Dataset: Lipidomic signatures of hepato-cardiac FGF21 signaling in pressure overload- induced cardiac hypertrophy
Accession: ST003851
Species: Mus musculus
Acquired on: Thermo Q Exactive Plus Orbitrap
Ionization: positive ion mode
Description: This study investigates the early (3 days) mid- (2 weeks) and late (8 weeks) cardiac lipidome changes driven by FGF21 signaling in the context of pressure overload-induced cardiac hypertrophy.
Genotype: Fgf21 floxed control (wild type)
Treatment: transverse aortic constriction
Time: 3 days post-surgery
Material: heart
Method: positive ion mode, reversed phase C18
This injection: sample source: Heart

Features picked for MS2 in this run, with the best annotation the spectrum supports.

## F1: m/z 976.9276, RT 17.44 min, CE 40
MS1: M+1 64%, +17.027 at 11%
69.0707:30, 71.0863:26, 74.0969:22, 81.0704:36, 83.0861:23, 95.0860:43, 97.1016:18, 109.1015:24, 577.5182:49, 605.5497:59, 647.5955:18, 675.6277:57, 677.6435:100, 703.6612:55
Ion formula C62H122NO6+; adduct and structure open. Likely class: Glycerolipids.
Annotated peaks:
69.0707 C5H9+
71.0863 C5H11+
81.0704 C6H9+
83.0861 C6H11+
95.0860 C7H11+
97.1016 C7H13+
109.1015 C8H13+
577.5182 C37H69O4+
605.5497 C39H73O4+
647.5955 C42H79O4+
675.6277 C44H83O4+
677.6435 C44H85O4+
703.6612 C46H87O4+

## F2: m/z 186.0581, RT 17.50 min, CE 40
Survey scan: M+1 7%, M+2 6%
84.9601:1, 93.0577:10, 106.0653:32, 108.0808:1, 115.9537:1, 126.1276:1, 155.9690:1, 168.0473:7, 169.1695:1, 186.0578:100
Ion formula probably C8H12NO2S+.
Annotated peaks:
93.0577 C6H7N+•
106.0653 C7H8N+
168.0473 C8H10NOS+
186.0578 precursor

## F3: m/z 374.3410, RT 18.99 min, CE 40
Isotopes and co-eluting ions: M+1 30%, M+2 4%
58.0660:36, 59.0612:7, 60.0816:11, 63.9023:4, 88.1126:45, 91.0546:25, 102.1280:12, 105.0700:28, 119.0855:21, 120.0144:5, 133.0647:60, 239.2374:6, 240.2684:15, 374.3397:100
Not annotated.

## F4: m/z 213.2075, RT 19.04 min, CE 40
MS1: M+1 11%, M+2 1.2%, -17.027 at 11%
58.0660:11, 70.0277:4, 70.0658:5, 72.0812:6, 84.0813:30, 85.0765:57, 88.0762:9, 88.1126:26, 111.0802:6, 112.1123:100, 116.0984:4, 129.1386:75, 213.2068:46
Ion formula C11H25N4+; adduct and structure open.
Annotated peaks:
58.0660 C3H8N+
70.0658 C4H8N+
72.0812 C4H10N+
84.0813 C5H10N+
85.0765 C4H9N2+
88.1126 C5H14N+
112.1123 C7H14N+
129.1386 C7H17N2+
213.2068 precursor
